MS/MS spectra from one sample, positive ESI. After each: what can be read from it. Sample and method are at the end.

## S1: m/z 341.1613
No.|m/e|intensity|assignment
1|70.0660|61|C4H8N+
2|82.0659|5|C5H8N+
3|109.0766|100|C6H9N2+
4|120.0814|19|C8H10N+
5|130.0655|6|C9H8N+
6|144.0811|16|C10H10N+
7|166.0866|5|C9H12NO2+
8|171.0921|3|
9|173.1076|2|
10|217.0977|17|C12H13N2O2+
11|268.1454|2|
12|270.1608|2|
13|295.1438|2|
14|314.1506|66|C17H20N3O3+
ID: C18H21N4O3+; most likely C18H20N4O3 as [M+H]+. No structure assigned. Class: Carboxylic acids and derivatives. RT 623 s.
Structure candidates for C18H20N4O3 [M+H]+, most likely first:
  N#CCN1CCCC1C(=O)NC(Cc1c[nH]c2ccccc12)C(=O)O (in silico) (20%)
  none of these (80%)

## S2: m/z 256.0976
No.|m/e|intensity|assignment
1|115.0545|1|
2|165.0704|6|C13H9+
3|167.0734|1|
4|180.0812|2|
5|182.0970|65|C13H12N+
6|200.1077|1|
7|210.0920|38|C14H12NO+
8|228.1025|100|C14H14NO2+
9|238.0871|2|
10|256.0970|5|C15H14NO3+ precursor
ID: C15H14NO3+; most likely C15H13NO3 as [M+H]+. No structure assigned. RT 605 s.
Structure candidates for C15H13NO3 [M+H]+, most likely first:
  O=Cc1ccc2n1C(Cc1ccccc1)C(=O)OC2 (31%)
  none of these (69%)

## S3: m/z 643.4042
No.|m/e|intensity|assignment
1|70.0660|12|C4H8N+
2|72.0816|32|C4H10N+
3|86.0972|88|C5H12N+
4|102.0557|5|C4H8NO2+
5|105.0730|1|
6|129.0668|1|
7|129.1030|1|
8|132.1025|4|C6H14NO2+
9|143.1183|2|
10|157.0979|2|
11|171.1133|8|C8H15N2O2+
12|183.1135|2|
13|183.1498|1|
14|189.1240|5|C8H17N2O3+
15|199.1810|17|C11H23N2O+
16|201.1241|37|C9H17N2O3+
17|215.1399|4|C10H19N2O3+
18|217.1345|4|C13H17N2O+
19|227.1758|10|C12H23N2O2+
20|229.1189|100|C10H17N2O4+
21|229.1554|4|C11H21N2O3+
22|243.1347|5|C11H19N2O4+
23|284.1971|1|
24|286.1406|4|
25|297.1819|2|
26|302.2080|11|C14H28N3O4+
27|314.2078|2|
28|342.2033|51|C16H28N3O5+
29|356.2190|2|
30|399.2245|4|C18H31N4O6+
31|415.2931|4|C20H39N4O5+
32|427.2941|5|C21H39N4O5+
33|455.2885|11|C22H39N4O6+
34|491.5132|1|
35|512.3112|2|
36|587.7135|1|
ID: C30H55N6O9+; most likely C30H54N6O9 as [M+H]+. No structure assigned. RT 625 s.

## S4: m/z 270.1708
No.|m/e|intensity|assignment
1|57.0785|3|
2|59.9260|3|
3|69.0707|4|C5H9+
4|70.0661|5|C4H8N+
5|79.0552|4|C6H7+
6|93.0707|5|C7H9+
7|121.0654|100|C8H9O+
8|138.0919|38|C8H12NO+
9|142.1848|3|
10|156.1386|4|C9H18NO+
11|199.0052|3|
12|226.2188|4|
13|252.1599|20|C14H22NO3+
ID: C14H24NO4+; most likely C14H23NO4 as [M+H]+. No structure assigned. RT 634 s.

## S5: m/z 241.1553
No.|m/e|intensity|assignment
1|70.0660|100|C4H8N+
2|88.0400|15|C3H6NO2+
3|98.0970|2|
4|144.1023|4|
5|167.1545|2|
6|241.1550|25|C12H21N2O3+ precursor
ID: C12H21N2O3+; most likely C12H20N2O3 as [M+H]+. No structure assigned. Class: Carboxylic acids and derivatives. RT 604 s.

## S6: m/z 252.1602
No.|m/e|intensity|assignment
1|69.0708|5|C5H9+
2|91.0550|2|C7H7+
3|93.0706|5|C7H9+
4|97.0655|1|C6H9O+
5|114.0920|3|C6H12NO+
6|121.0654|100|C8H9O+
7|138.0917|33|C8H12NO+
8|164.0711|5|C9H10NO2+
9|192.1025|2|
10|234.1494|6|C14H20NO2+
11|252.1600|29|C14H22NO3+ precursor
ID: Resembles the [M+H]+ spectrum of 3-hydroxypentanoyl tyramine (CCC(O)CC(=O)NCCc1ccc(O)cc1, m/z 238.1438); the precursor differs by +CH2. Ion C14H22NO3+, neutral C14H21NO3. Likely change: one more CH2 (methylated form or homolog). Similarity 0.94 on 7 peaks. Possibly an in-source product of S4. RT 632 s.

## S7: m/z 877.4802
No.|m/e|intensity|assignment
1|70.0661|1|
2|96.0914|1|
3|171.1144|1|
4|173.9763|1|
5|192.9697|1|
6|194.2478|1|
7|225.1162|1|
8|235.1048|1|
9|248.1379|2|C11H19N3NaO2+
10|276.1333|1|
11|292.1636|1|
12|327.0908|1|
13|334.1737|2|
14|347.2064|11|
15|375.2043|1|
16|380.3443|1|
17|382.1740|1|
18|405.7970|1|
19|430.2831|1|
20|433.2429|3|
21|446.2747|29|
22|459.5556|1|
23|474.2702|2|
24|481.2430|4|
25|490.3018|4|
26|492.2814|3|
27|580.3123|2|
28|589.3339|11|
29|686.3865|31|C32H53N7NaO8+
30|698.2106|1|
31|730.4146|6|
32|776.4309|1|
33|808.3299|1|
34|815.4401|1|
35|833.4540|44|C41H62N8NaO9+
36|877.4808|100|C43H66N8NaO10+ precursor
ID: C43H66N8NaO10+; most likely C43H66N8O10 as [M+Na]+. No structure assigned. Class: Polypeptides. RT 623 s.
Structure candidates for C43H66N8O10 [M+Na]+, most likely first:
  CC(C)C(NC(=O)C(NC(=O)C1CCCN1C(=O)C(N)C(C)O)C(C)C)C(=O)NC(C(=O)N1CCCC1C(=O)N1CCCC1C(=O)NC(Cc1ccccc1)C(=O)O)C(C)C (48%)
  none of these (52%)

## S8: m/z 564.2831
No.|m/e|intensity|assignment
1|69.0774|2|
2|70.0660|100|C4H8N+
3|72.0818|6|C4H10N+
4|86.0972|23|C5H12N+
5|94.9993|3|
6|102.0554|2|
7|120.0814|36|C8H10N+
8|127.0871|25|C6H11N2O+
9|146.0849|3|
10|155.0817|28|C7H11N2O2+
11|217.1182|5|C9H17N2O4+
12|229.1189|4|C10H17N2O4+
13|244.1298|4|C10H18N3O4+
14|245.1283|4|
15|263.1396|96|C14H19N2O3+
16|274.1565|4|C15H20N3O2+
17|302.1514|6|C16H20N3O3+
18|314.1713|6|C14H24N3O5+
19|315.1748|6|C23H23O+
20|400.2303|3|
21|410.2073|3|
22|443.6924|2|
23|453.0092|3|
ID: C30H38N5O6+; most likely C30H37N5O6 as [M+H]+. No structure assigned. Class: Polypeptides. RT 618 s.
Structure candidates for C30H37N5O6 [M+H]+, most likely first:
  NCC(=O)N1CCCC1C(=O)NC(Cc1ccccc1)C(=O)N1CCCC1C(=O)NC(Cc1ccccc1)C(=O)O (in silico) (22%)
  none of these (78%)

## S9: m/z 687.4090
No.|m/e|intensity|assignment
1|70.0660|100|C4H8N+
2|71.0693|1|
3|74.0607|1|
4|86.0972|13|C5H12N+
5|98.0607|3|
6|116.0707|1|
7|120.0814|7|C8H10N+
8|126.0557|2|
9|139.0871|1|
10|141.1025|1|
11|157.0977|2|
12|167.0821|8|C8H11N2O2+
13|171.0766|4|
14|183.1496|13|C10H19N2O+
15|184.1087|1|
16|185.0928|7|C8H13N2O3+
17|189.0875|4|
18|197.0924|1|
19|211.1447|9|C11H19N2O2+
20|212.1035|13|C9H14N3O3+
21|215.1393|1|
22|217.0825|11|C8H13N2O5+
23|229.1553|53|C11H21N2O3+
24|230.1584|4|
25|235.1079|1|
26|267.1346|3|
27|288.1196|2|
28|308.1968|3|
29|309.1443|1|
30|401.1827|2|
31|440.2513|5|C20H34N5O6+
32|470.2042|1|
33|473.2764|1|
34|534.2206|3|
35|574.3251|7|C29H44N5O7+
36|687.4092|4|C35H55N6O8+ precursor
ID: C35H55N6O8+; most likely C35H54N6O8 as [M+H]+. No structure assigned. RT 630 s.

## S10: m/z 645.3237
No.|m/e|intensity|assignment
1|60.0452|4|
2|70.0660|100|C4H8N+
3|76.1060|2|
4|84.0452|3|
5|86.0971|24|C5H12N+
6|86.9449|2|
7|94.9673|2|
8|98.1086|2|
9|101.0356|2|
10|101.0713|3|
11|115.0871|3|
12|155.0817|4|C7H11N2O2+
13|159.0117|2|
14|173.1290|2|
15|183.1496|3|
16|201.1243|3|
17|216.0979|3|
18|217.1339|19|C13H17N2O+
19|224.1034|9|C10H14N3O3+
20|229.1183|3|
21|229.1552|41|C11H21N2O3+
22|245.1288|4|
23|252.0986|3|
24|270.1092|15|C11H16N3O5+
25|271.0477|2|
26|275.1018|3|
27|286.2425|3|
28|307.8217|2|
29|371.1716|4|
30|389.1824|12|
31|427.2083|2|
32|472.2025|2|
33|567.8273|2|
ID: C31H45N6O9+; most likely C31H44N6O9 as [M+H]+. No structure assigned. Class: Polypeptides. RT 599 s.

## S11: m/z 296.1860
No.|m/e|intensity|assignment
1|67.0551|3|
2|69.0344|3|
3|69.0708|10|C5H9+
4|70.0660|51|C4H8N+
5|79.0550|7|C6H7+
6|81.0707|6|C6H9+
7|86.0608|39|C4H8NO+
8|91.0550|23|C7H7+
9|93.0706|13|C7H9+
10|95.0499|9|C6H7O+
11|95.0863|8|C7H11+
12|97.0654|4|
13|105.0705|68|C8H9+
14|110.0719|91|
15|119.0861|99|C9H11+
16|120.0815|3|
17|121.1018|19|C9H13+
18|122.0972|4|
19|123.0446|9|C7H7O2+
20|123.0809|6|C8H11O+
21|132.1023|18|C6H14NO2+
22|135.0813|5|C9H11O+
23|136.1124|11|C9H14N+
24|137.0966|7|C9H13O+
25|138.1280|6|C9H16N+
26|141.0549|6|C7H9O3+
27|147.0808|53|C10H11O+
28|156.0772|72|
29|164.1075|80|C10H14NO+
30|165.0914|100|C10H13O2+
31|182.1181|24|C10H16NO2+
32|184.1337|4|
33|250.1923|6|
34|260.1654|3|
35|278.1754|9|C16H24NO3+
36|296.1859|19|C16H26NO4+ precursor
ID: The ion is C16H26NO4+. RT 625 s.

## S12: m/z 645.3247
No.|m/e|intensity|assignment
1|67.0417|1|
2|70.0660|100|C4H8N+
3|72.0816|2|
4|86.0972|20|C5H12N+
5|101.0717|1|
6|115.0871|8|C5H11N2O+
7|116.0712|1|
8|120.0814|4|C8H10N+
9|123.8803|1|
10|127.0870|2|
11|132.1029|1|
12|145.0613|2|
13|155.0817|2|
14|157.1344|1|
15|167.0814|1|
16|183.1496|2|
17|209.9075|1|
18|216.0757|1|
19|216.0980|1|
20|217.1342|31|C13H17N2O+
21|224.1036|7|C10H14N3O3+
22|229.1553|69|C11H21N2O3+
23|245.1290|6|C14H17N2O2+
24|252.0986|2|
25|270.1086|11|C11H16N3O5+
26|275.1025|1|
27|310.8136|1|
28|322.2587|1|
29|326.1509|2|
30|371.1719|2|
31|382.2579|1|
32|389.1831|18|
33|417.1786|15|C20H25N4O6+
34|473.2770|2|
35|564.2806|1|
36|645.3287|2|C31H45N6O9+ precursor
ID: C31H45N6O9+; most likely C31H44N6O9 as [M+H]+. No structure assigned. Class: Polypeptides. RT 620 s.

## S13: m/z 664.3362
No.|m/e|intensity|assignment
1|50.0339|3|
2|52.9783|3|
3|70.0660|100|C4H8N+
4|72.0816|6|C4H10N+
5|86.0972|6|C5H12N+
6|116.0713|32|C5H10NO2+
7|119.0869|4|
8|120.0814|18|C8H10N+
9|136.0761|82|C8H10NO+
10|158.1568|4|
11|217.1341|82|C13H17N2O+
12|244.0848|4|
13|245.1292|84|C14H17N2O2+
14|261.1237|8|C14H17N2O3+
15|263.1396|8|C14H19N2O3+
16|305.1499|9|C16H21N2O4+
17|306.2623|4|
18|360.1930|33|C19H26N3O4+
19|370.4069|5|
20|402.2001|7|C16H28N5O7+
21|408.1945|7|
22|468.5572|5|
ID: C35H46N5O8+; most likely C35H45N5O8 as [M+H]+. No structure assigned. Class: Carboxylic acids and derivatives. RT 631 s.
Structure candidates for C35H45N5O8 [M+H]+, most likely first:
  CC(=O)NC(C(=O)NC(Cc1ccc(O)cc1)C(=O)N1CCCC1C(=O)NC(Cc1ccccc1)C(=O)N1CCCC1C(=O)O)C(C)C (in silico) (13%)
  none of these (87%)

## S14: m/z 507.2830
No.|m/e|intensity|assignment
1|69.0707|1|
2|70.0660|22|C4H8N+
3|84.0815|2|
4|86.0972|100|C5H12N+
5|116.0714|1|
6|120.0814|15|C8H10N+
7|166.0870|8|C9H12NO2+
8|183.1137|5|C9H15N2O2+
9|201.1240|16|C9H17N2O3+
10|217.1337|2|
11|229.1189|26|C10H17N2O4+
12|235.1078|2|
13|263.1027|1|
14|263.1399|10|C14H19N2O3+
15|279.1712|15|C15H23N2O3+
16|297.0431|1|
17|342.2026|5|C16H28N3O5+
18|342.9056|1|
19|394.1727|1|
20|420.2530|1|
21|440.7118|1|
22|446.0236|1|
23|501.6514|1|
ID: C25H39N4O7+; most likely C25H38N4O7 as [M+H]+. No structure assigned. Class: Polypeptides. RT 612 s.

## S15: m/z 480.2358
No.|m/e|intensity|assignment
1|62.9146|5|
2|70.0660|43|C4H8N+
3|72.9687|5|
4|86.0971|39|C5H12N+
5|130.0656|37|C9H8N+
6|132.0813|32|C9H10N+
7|135.1135|6|C5H15N2O2+
8|141.1028|7|C7H13N2O+
9|144.0814|78|C10H10N+
10|156.0812|100|C11H10N+
11|159.0921|32|C10H11N2+
12|168.0813|14|C12H10N+
13|170.0607|11|C11H8NO+
14|183.0923|87|C12H11N2+
15|184.0762|12|C12H10NO+
16|201.1026|34|C12H13N2O+
17|211.0856|7|
18|212.0714|7|C13H10NO2+
19|229.1189|7|C10H17N2O4+
20|229.1552|7|C11H21N2O3+
21|240.1015|6|
22|258.1130|43|C15H16NO3+
23|292.0504|7|
24|301.1558|93|C17H21N2O3+
25|342.1824|84|C19H24N3O3+
26|350.2205|7|
27|360.1933|26|C19H26N3O4+
28|379.3752|6|
29|480.2330|6|C23H34N3O8+ precursor
ID: C23H34N3O8+; most likely C23H33N3O8 as [M+H]+. No structure assigned. Class: Carboxylic acids and derivatives. RT 633 s.

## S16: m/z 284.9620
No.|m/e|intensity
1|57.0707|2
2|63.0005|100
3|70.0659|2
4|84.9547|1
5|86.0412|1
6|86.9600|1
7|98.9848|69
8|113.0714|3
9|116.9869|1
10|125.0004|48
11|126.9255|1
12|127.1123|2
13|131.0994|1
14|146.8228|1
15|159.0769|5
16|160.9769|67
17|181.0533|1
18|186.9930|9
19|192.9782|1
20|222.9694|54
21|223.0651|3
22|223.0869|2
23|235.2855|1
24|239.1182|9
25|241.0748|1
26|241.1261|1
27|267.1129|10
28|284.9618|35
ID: Level 2: Tris(2-chloroethyl) phosphate | C6H12Cl3O4P | [M+H]+ | O=P(OCCCl)(OCCCl)OCCCl. Class: Organic acids and derivatives / Organic phosphoric acids and derivatives. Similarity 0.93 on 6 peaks. RT 616 s.

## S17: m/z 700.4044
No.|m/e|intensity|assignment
1|55.9103|5|
2|70.0660|100|C4H8N+
3|73.9023|4|
4|86.0972|30|C5H12N+
5|115.0873|7|C5H11N2O+
6|116.0713|9|C5H10NO2+
7|120.0813|26|C8H10N+
8|122.8544|5|
9|127.0874|6|C6H11N2O+
10|140.0682|6|
11|155.0815|8|C7H11N2O2+
12|183.1499|49|C10H19N2O+
13|211.1446|21|C11H19N2O2+
14|212.1035|27|C9H14N3O3+
15|240.1709|7|C12H22N3O2+
16|297.1929|24|
17|325.1877|21|
18|334.1003|5|C10H16N5O8+
19|399.2415|7|C22H31N4O3+
20|444.2629|23|C23H34N5O4+
21|458.9552|6|
22|472.2582|24|C24H34N5O5+
23|557.3458|21|C29H45N6O5+
24|585.3403|28|C30H45N6O6+
25|662.4190|7|
ID: C35H54N7O8+; most likely C35H53N7O8 as [M+H]+. No structure assigned. Class: Polypeptides. RT 609 s.

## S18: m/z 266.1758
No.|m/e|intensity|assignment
1|68.0504|2|
2|69.0707|1|
3|70.0660|6|C4H8N+
4|79.0551|4|
5|86.0608|1|
6|91.0551|2|
7|93.0706|9|C7H9+
8|94.0659|12|C6H8N+
9|107.0862|5|C8H11+
10|109.0654|2|
11|114.0919|1|
12|115.0548|2|
13|117.0705|20|C9H9+
14|132.1024|6|C6H14NO2+
15|134.0969|7|C9H12N+
16|135.0809|100|C9H11O+
17|152.1074|21|C9H14NO+
18|208.1336|4|
19|248.1650|3|
20|266.1754|6|C15H24NO3+ precursor
ID: The ion is C15H24NO3+. RT 631 s.

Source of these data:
Organism or sample type: Bacillus amyloliquefaciens
Mass spectrometer: Q Exactive
Preparation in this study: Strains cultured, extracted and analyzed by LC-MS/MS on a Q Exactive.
Strain: GZYCT-4
Data set: Tiny Earth JGI strains Batch 1
Keywords: Tiny Earth, JGI, Antibiotic Discovery
